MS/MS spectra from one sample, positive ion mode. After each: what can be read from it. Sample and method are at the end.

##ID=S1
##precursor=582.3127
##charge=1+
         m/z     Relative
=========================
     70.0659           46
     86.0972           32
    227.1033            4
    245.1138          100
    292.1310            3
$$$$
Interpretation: Composition C27H44N5O9+; not identified further. (p = 0.98). RT 8.6 min.
Peak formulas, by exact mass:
245.1138 = C10H17N2O5+
227.1033 = C10H15N2O4+
86.0972 = C5H12N+
70.0659 = C4H8N+

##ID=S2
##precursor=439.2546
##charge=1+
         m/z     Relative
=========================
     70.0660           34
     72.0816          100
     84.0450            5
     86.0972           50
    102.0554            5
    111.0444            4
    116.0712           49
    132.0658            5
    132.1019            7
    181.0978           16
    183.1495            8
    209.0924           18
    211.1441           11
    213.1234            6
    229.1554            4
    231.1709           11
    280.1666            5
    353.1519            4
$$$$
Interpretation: Composition C21H35N4O6+; not identified further. May be an in-source fragment. (p = 0.99). RT 8.6 min.
Peak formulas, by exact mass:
280.1666 = C14H22N3O3+
231.1709 = C11H23N2O3+
229.1554 = C11H21N2O3+
213.1234 = C10H17N2O3+
211.1441 = C11H19N2O2+
209.0924 = C10H13N2O3+
183.1495 = C10H19N2O+
181.0978 = C9H13N2O2+
132.1019 = C6H14NO2+
132.0658 = C5H10NO3+
116.0712 = C5H10NO2+
111.0444 = C6H7O2+
102.0554 = C4H8NO2+
86.0972 = C5H12N+
84.0450 = C4H6NO+
72.0816 = C4H10N+
70.0660 = C4H8N+

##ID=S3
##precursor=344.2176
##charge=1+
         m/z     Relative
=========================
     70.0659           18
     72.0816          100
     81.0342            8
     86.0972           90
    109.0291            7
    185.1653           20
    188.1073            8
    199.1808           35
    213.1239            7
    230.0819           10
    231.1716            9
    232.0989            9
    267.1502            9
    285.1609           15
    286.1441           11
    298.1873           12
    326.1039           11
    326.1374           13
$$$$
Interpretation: Likely formula C16H29N3O5 ([M+H]+, ion C16H30N3O5+). (p = 0.99). RT 8.7 min.
Peak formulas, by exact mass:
231.1716 = C11H23N2O3+
213.1239 = C10H17N2O3+
199.1808 = C11H23N2O+
188.1073 = C12H14NO+
185.1653 = C10H21N2O+
109.0291 = C6H5O2+
86.0972 = C5H12N+
81.0342 = C5H5O+
72.0816 = C4H10N+
70.0659 = C4H8N+

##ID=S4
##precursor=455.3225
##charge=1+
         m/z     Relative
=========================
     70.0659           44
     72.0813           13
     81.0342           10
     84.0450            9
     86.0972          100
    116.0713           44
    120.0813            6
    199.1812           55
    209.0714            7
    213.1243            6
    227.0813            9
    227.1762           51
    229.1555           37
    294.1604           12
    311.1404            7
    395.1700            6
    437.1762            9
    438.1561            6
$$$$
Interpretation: Likely formula C23H42N4O5 ([M+H]+, ion C23H43N4O5+). (p = 0.94). RT 8.7 min.
Peak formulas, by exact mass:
229.1555 = C11H21N2O3+
227.1762 = C12H23N2O2+
213.1243 = C10H17N2O3+
209.0714 = C13H9N2O+
199.1812 = C11H23N2O+
120.0813 = C8H10N+
116.0713 = C5H10NO2+
86.0972 = C5H12N+
84.0450 = C4H6NO+
81.0342 = C5H5O+
72.0813 = C4H10N+
70.0659 = C4H8N+

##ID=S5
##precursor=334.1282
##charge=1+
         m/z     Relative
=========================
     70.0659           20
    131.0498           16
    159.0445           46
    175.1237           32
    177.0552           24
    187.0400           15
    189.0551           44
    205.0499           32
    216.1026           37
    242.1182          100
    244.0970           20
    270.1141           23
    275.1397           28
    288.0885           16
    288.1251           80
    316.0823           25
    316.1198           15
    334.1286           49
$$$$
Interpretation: Likely formula C17H19NO6 ([M+H]+, ion C17H20NO6+). (p = 0.89). RT 8.8 min.
Peak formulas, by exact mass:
334.1286 = precursor
316.1198 = C17H18NO5+
288.1251 = C16H18NO4+
288.0885 = C15H14NO5+
270.1141 = C16H16NO3+
244.0970 = C14H14NO3+
242.1182 = C15H16NO2+
216.1026 = C13H14NO2+
205.0499 = C11H9O4+
189.0551 = C11H9O3+
187.0400 = C11H7O3+
177.0552 = C10H9O3+
159.0445 = C10H7O2+
131.0498 = C9H7O+
70.0659 = C4H8N+

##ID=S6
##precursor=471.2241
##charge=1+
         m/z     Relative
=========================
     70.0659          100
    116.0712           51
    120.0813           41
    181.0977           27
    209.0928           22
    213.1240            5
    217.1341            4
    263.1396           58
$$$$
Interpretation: Likely formula C24H30N4O6 ([M+H]+, ion C24H31N4O6+). (p = 0.95). RT 8.7 min.
Peak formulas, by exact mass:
263.1396 = C14H19N2O3+
213.1240 = C10H17N2O3+
209.0928 = C10H13N2O3+
181.0977 = C9H13N2O2+
120.0813 = C8H10N+
116.0712 = C5H10NO2+
70.0659 = C4H8N+
Candidates, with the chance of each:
O=C1CCC(C(=O)N2CCCC2C(=O)NC(Cc2ccccc2)C(=O)N2CCCC2C(=O)O)N1 as [M+H]+ (in silico): 7%
O=C1CCC(C(=O)N2CCCC2C(=O)N2CCCC2C(=O)NC(Cc2ccccc2)C(=O)O)N1 as [M+H]+ (in silico): 5%
NC(CCC(=O)O)C(=O)N1CCCC1C(=O)NC(Cc1ccccc1)C(=O)N1CCCC1C(=O)O as [M+H-H2O]+ (in silico): 3%
something else: 85%

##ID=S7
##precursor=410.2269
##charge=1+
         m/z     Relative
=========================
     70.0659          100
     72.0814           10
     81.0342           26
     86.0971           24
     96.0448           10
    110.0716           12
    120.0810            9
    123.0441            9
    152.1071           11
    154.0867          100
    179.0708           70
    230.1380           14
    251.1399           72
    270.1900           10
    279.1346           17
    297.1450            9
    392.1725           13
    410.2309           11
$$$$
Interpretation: Likely formula C20H31N3O6 ([M+H]+, ion C20H32N3O6+). (p = 0.93). RT 8.6 min.
Peak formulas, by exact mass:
410.2309 = precursor
297.1450 = C14H21N2O5+
279.1346 = C14H19N2O4+
251.1399 = C13H19N2O3+
179.0708 = C10H11O3+
154.0867 = C8H12NO2+
152.1071 = C9H14NO+
123.0441 = C7H7O2+
120.0810 = C8H10N+
110.0716 = C5H8N3+
96.0448 = C5H6NO+
86.0971 = C5H12N+
81.0342 = C5H5O+
72.0814 = C4H10N+
70.0659 = C4H8N+

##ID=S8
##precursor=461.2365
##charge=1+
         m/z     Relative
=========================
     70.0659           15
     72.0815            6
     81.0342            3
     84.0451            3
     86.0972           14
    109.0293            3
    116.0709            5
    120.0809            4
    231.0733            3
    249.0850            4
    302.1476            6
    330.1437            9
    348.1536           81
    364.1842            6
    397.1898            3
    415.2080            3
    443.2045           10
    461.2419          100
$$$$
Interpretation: Likely formula C21H34N4O6 ([M+Na]+, ion C21H34N4NaO6+). (p = 0.92). RT 8.6 min.
Peak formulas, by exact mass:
461.2419 = precursor
348.1536 = C15H23N3NaO5+
330.1437 = C15H21N3NaO4+
231.0733 = C7H11N4O5+
120.0809 = C8H10N+
116.0709 = C5H10NO2+
86.0972 = C5H12N+
81.0342 = C5H5O+
72.0815 = C4H10N+
70.0659 = C4H8N+

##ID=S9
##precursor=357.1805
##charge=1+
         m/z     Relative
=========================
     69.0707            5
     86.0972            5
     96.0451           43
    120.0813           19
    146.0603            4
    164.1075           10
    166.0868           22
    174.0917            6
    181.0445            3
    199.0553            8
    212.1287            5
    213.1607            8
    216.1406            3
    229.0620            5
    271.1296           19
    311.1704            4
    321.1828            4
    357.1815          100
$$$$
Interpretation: Composition C20H25N2O4+; not identified further. Class: Carboxylic acids and derivatives. (p = 0.97). RT 8.8 min.
Peak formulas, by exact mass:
357.1815 = precursor
229.0620 = C12H9N2O3+
212.1287 = C11H18NO3+
174.0917 = C11H12NO+
166.0868 = C9H12NO2+
164.1075 = C10H14NO+
146.0603 = C9H8NO+
120.0813 = C8H10N+
96.0451 = C5H6NO+
86.0972 = C5H12N+
69.0707 = C5H9+

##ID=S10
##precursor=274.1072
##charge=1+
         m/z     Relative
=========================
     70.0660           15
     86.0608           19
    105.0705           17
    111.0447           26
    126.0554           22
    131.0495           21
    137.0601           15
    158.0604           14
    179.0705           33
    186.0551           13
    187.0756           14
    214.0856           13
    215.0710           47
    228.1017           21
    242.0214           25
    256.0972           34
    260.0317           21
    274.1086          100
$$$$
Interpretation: Composition C15H16NO4+; not identified further. (p = 0.99). RT 8.6 min.
Peak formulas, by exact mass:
274.1086 = precursor
256.0972 = C15H14NO3+
215.0710 = C13H11O3+
187.0756 = C12H11O2+
186.0551 = C11H8NO2+
179.0705 = C10H11O3+
158.0604 = C10H8NO+
137.0601 = C8H9O2+
131.0495 = C9H7O+
126.0554 = C6H8NO2+
111.0447 = C6H7O2+
105.0705 = C8H9+
86.0608 = C4H8NO+
70.0660 = C4H8N+

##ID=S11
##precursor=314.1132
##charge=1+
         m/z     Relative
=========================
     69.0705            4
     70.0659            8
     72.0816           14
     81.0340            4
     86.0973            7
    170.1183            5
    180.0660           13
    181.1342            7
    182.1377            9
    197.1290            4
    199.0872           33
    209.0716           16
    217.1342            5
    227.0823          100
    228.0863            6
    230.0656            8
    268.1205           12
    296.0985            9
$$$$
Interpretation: Likely formula C16H15N3O4 ([M+H]+, ion C16H16N3O4+). (p = 0.91). RT 8.6 min.
Peak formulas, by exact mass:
227.0823 = C13H11N2O2+
209.0716 = C13H9N2O+
199.0872 = C12H11N2O+
180.0660 = C9H10NO3+
72.0816 = C4H10N+
70.0659 = C4H8N+
Candidates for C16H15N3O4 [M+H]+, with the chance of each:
Cc1nc(C(=O)NC(CO)C(=O)O)cc2c1[nH]c1ccccc12 (in silico): 17%
something else: 83%

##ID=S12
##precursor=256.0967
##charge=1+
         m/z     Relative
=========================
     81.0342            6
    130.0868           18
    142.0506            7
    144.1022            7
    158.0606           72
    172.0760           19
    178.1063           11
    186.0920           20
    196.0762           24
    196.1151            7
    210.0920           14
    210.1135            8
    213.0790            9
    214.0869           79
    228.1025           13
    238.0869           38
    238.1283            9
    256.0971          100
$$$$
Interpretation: Composition C15H14NO3+; not identified further. (p = 1.00). RT 8.8 min.
Peak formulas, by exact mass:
256.0971 = precursor
238.0869 = C15H12NO2+
228.1025 = C14H14NO2+
214.0869 = C13H12NO2+
213.0790 = C13H11NO2+•
210.0920 = C14H12NO+
196.0762 = C13H10NO+
186.0920 = C12H12NO+
172.0760 = C11H10NO+
158.0606 = C10H8NO+
142.0506 = C6H8NO3+
81.0342 = C5H5O+

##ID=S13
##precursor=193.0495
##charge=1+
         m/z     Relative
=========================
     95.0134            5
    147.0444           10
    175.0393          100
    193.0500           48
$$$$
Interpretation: Likely formula C10H8O4 ([M+H]+, ion C10H9O4+). (p = 0.96). RT 8.6 min.
Peak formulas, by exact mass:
193.0500 = precursor
175.0393 = C10H7O3+
147.0444 = C9H7O2+
95.0134 = C5H3O2+
Candidates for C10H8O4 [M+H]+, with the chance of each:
furan-2-yl-[5-(hydroxymethyl)furan-2-yl]methanone, O=C(c1ccco1)c1ccc(CO)o1: 21%
Furoin, O=C(c1ccco1)C(O)c1ccco1: 7%
something else: 72%

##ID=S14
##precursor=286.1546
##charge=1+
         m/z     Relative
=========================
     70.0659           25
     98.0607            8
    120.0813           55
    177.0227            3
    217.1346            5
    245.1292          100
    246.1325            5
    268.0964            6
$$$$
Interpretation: Best ion formula, uncertain: C16H20N3O2+. (p = 0.79). RT 8.8 min.
Peak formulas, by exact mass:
245.1292 = C14H17N2O2+
217.1346 = C13H17N2O+
120.0813 = C8H10N+
98.0607 = C5H8NO+
70.0659 = C4H8N+

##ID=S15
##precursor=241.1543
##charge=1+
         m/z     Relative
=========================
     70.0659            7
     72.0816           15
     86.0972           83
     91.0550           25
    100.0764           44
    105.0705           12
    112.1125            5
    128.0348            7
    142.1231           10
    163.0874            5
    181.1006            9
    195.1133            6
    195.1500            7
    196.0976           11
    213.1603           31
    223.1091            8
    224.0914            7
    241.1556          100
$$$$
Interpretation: Composition C12H21N2O3+; not identified further. (p = 0.99). RT 8.6 min.
Peak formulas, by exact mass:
241.1556 = precursor
213.1603 = C11H21N2O2+
196.0976 = C10H14NO3+
195.1500 = C11H19N2O+
195.1133 = C10H15N2O2+
163.0874 = C9H11N2O+
142.1231 = C8H16NO+
128.0348 = C5H6NO3+
112.1125 = C7H14N+
105.0705 = C8H9+
100.0764 = C5H10NO+
91.0550 = C7H7+
86.0972 = C5H12N+
72.0816 = C4H10N+
70.0659 = C4H8N+

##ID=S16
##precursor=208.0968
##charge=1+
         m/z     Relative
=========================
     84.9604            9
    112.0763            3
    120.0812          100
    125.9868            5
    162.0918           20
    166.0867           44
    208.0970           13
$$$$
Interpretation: Neutral formula C11H13NO3 ([M+H]+); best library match N-acetylphenylalanine, SMILES CC(O)=NC(Cc1ccccc1)C(=O)O. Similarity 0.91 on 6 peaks. RT 8.6 min.
Peak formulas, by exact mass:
208.0970 = precursor
166.0867 = C9H12NO2+
162.0918 = C10H12NO+
120.0812 = C8H10N+ phenylalanine immonium

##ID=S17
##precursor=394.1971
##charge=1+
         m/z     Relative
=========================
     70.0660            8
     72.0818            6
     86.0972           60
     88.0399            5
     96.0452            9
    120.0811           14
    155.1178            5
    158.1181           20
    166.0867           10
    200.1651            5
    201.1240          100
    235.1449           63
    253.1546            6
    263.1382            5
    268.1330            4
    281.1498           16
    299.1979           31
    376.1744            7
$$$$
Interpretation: Likely formula C19H27N3O6 ([M+H]+, ion C19H28N3O6+). (p = 0.98). RT 8.6 min.
Peak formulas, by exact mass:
235.1449 = C13H19N2O2+
201.1240 = C9H17N2O3+
200.1651 = C11H22NO2+
166.0867 = C9H12NO2+
158.1181 = C8H16NO2+
155.1178 = C8H15N2O+
120.0811 = C8H10N+
96.0452 = C5H6NO+
88.0399 = C3H6NO2+
86.0972 = C5H12N+
72.0818 = C4H10N+
70.0660 = C4H8N+

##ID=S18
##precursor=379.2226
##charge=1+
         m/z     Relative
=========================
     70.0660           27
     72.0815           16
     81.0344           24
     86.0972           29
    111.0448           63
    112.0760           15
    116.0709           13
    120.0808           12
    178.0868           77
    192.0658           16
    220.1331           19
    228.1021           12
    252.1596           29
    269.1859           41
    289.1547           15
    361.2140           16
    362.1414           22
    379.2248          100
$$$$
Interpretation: Composition C20H31N2O5+; not identified further. (p = 0.98). RT 8.8 min.
Peak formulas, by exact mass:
379.2248 = precursor
361.2140 = C20H29N2O4+
252.1596 = C14H22NO3+
192.0658 = C10H10NO3+
178.0868 = C10H12NO2+
120.0808 = C8H10N+
116.0709 = C5H10NO2+
112.0760 = C6H10NO+
111.0448 = C6H7O2+
86.0972 = C5H12N+
81.0344 = C5H5O+
72.0815 = C4H10N+
70.0660 = C4H8N+

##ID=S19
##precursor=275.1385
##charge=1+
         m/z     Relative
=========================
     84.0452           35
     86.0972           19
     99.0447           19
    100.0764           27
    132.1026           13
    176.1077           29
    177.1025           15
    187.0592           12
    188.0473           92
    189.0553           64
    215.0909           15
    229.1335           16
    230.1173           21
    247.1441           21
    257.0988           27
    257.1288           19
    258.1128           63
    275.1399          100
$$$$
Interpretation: Composition C15H19N2O3+; not identified further. (p = 0.97). RT 8.8 min.
Peak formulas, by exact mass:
275.1399 = precursor
258.1128 = C15H16NO3+
257.1288 = C15H17N2O2+
189.0553 = C11H9O3+
188.0473 = C11H8O3+•
177.1025 = C10H13N2O+
176.1077 = C11H14NO+
132.1026 = C6H14NO2+
100.0764 = C5H10NO+
99.0447 = C5H7O2+
86.0972 = C5H12N+
84.0452 = C4H6NO+

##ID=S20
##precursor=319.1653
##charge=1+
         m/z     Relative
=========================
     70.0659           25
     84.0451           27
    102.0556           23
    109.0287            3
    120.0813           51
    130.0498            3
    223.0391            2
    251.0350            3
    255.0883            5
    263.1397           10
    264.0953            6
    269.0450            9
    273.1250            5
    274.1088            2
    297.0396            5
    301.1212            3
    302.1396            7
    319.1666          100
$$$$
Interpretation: Likely formula C17H22N2O4 ([M+H]+, ion C17H23N2O4+). (p = 0.84). RT 8.6 min.
Peak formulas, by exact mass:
319.1666 = precursor
302.1396 = C17H20NO4+
274.1088 = C15H16NO4+
273.1250 = C15H17N2O3+
263.1397 = C14H19N2O3+
130.0498 = C5H8NO3+
120.0813 = C8H10N+
109.0287 = C6H5O2+
102.0556 = C4H8NO2+
84.0451 = C4H6NO+
70.0659 = C4H8N+

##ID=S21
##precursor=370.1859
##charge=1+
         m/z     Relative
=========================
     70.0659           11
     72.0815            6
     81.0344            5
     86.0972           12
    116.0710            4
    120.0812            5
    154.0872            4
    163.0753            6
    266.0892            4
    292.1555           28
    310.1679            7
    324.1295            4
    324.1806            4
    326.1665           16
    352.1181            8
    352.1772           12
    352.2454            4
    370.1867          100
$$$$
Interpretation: Composition C18H28NO7+; not identified further. (p = 0.98). RT 8.7 min.
Peak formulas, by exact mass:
370.1867 = precursor
352.1772 = C18H26NO6+
292.1555 = C16H22NO4+
163.0753 = C10H11O2+
154.0872 = C8H12NO2+
120.0812 = C8H10N+
116.0710 = C5H10NO2+
86.0972 = C5H12N+
81.0344 = C5H5O+
72.0815 = C4H10N+
70.0659 = C4H8N+

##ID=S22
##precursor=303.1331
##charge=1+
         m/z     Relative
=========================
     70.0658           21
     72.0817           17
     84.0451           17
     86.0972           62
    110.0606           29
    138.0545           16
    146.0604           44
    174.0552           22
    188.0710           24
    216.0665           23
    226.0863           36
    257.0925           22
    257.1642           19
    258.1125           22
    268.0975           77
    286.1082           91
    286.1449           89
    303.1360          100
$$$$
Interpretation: Composition C16H19N2O4+; not identified further. (p = 0.99). RT 8.7 min.
Peak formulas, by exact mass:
303.1360 = precursor
286.1082 = C16H16NO4+
268.0975 = C16H14NO3+
257.0925 = C14H13N2O3+
226.0863 = C14H12NO2+
216.0665 = C12H10NO3+
188.0710 = C11H10NO2+
174.0552 = C10H8NO2+
146.0604 = C9H8NO+
110.0606 = C6H8NO+
86.0972 = C5H12N+
84.0451 = C4H6NO+
72.0817 = C4H10N+
70.0658 = C4H8N+

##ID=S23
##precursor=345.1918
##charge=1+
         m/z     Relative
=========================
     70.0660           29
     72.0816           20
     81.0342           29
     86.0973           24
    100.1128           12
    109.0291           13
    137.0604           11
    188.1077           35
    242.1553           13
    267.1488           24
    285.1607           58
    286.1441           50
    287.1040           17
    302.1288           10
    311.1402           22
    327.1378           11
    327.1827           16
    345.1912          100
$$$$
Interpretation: No annotation. RT 8.7 min.

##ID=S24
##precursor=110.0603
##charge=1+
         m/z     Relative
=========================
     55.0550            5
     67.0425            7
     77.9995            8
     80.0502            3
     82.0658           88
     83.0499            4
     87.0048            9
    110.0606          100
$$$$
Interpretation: Composition C6H8NO+; not identified further. May be an in-source fragment. (p = 0.92). RT 8.7 min.
Peak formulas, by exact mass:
110.0606 = precursor
83.0499 = C5H7O+
82.0658 = C5H8N+
55.0550 = C4H7+

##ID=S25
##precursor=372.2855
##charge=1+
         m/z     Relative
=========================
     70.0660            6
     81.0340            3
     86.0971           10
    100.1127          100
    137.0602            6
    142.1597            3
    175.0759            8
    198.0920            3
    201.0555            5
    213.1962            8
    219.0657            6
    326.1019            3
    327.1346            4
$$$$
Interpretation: Likely formula C19H37N3O4 ([M+H]+, ion C19H38N3O4+). (p = 0.99). RT 8.6 min.
Peak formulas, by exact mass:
213.1962 = C12H25N2O+
175.0759 = C11H11O2+
137.0602 = C8H9O2+
100.1127 = C6H14N+
86.0971 = C5H12N+
70.0660 = C4H8N+

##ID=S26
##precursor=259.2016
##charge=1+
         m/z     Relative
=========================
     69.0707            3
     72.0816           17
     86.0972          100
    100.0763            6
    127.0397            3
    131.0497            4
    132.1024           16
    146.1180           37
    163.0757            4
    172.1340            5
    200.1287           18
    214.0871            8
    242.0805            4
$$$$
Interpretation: Likely formula C13H26N2O3 ([M+H]+, ion C13H27N2O3+). (p = 0.98). RT 8.7 min.
Peak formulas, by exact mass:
200.1287 = C10H18NO3+
172.1340 = C9H18NO2+
146.1180 = C7H16NO2+
132.1024 = C6H14NO2+
100.0763 = C5H10NO+
86.0972 = C5H12N+
72.0816 = C4H10N+

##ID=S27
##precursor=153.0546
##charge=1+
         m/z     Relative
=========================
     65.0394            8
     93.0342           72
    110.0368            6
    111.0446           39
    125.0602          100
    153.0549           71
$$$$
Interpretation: Level 2: Vanillin | C8H8O3 | [M+H]+ | COc1cc(C=O)ccc1O The isomer 3-Methylsalicylic acid (Cc1cccc(C(=O)O)c1O) fits about as well. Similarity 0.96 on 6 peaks. RT 8.7 min.
Peak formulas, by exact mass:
153.0549 = precursor
125.0602 = C7H9O2+
111.0446 = C6H7O2+
93.0342 = C6H5O+
65.0394 = C5H5+

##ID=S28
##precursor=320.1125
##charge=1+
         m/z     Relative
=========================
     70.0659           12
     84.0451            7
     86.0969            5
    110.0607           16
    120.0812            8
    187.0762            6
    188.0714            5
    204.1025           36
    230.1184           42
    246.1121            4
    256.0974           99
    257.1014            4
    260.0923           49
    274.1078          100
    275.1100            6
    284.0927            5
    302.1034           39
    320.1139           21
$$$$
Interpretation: Likely formula C16H17NO6 ([M+H]+, ion C16H18NO6+). (p = 0.96). RT 8.7 min.
Peak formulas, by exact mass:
320.1139 = precursor
302.1034 = C16H16NO5+
284.0927 = C16H14NO4+
274.1078 = C15H16NO4+
260.0923 = C14H14NO4+
256.0974 = C15H14NO3+
230.1184 = C14H16NO2+
204.1025 = C12H14NO2+
188.0714 = C11H10NO2+
187.0762 = C12H11O2+
120.0812 = C8H10N+
110.0607 = C6H8NO+
86.0969 = C5H12N+
84.0451 = C4H6NO+
70.0659 = C4H8N+

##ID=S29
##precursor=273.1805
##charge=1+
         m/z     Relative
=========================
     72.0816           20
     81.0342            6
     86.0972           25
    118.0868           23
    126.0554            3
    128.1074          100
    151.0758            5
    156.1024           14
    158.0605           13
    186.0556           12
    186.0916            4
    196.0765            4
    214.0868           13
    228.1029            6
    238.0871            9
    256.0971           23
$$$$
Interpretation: Likely formula C13H24N2O4 ([M+H]+, ion C13H25N2O4+). (p = 1.00). RT 8.8 min.
Peak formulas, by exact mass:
156.1024 = C8H14NO2+
128.1074 = C7H14NO+
118.0868 = C5H12NO2+
86.0972 = C5H12N+
81.0342 = C5H5O+
72.0816 = C4H10N+

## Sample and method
Source given for the study: cereal vinegar sediment (food)
Mass spectrometer: Q Exactive HF-X
Extract: 80% methanol
Material: cereal vinegar sediment
Method: positive mode, HSS T3, Q Exactive HF-X
Project: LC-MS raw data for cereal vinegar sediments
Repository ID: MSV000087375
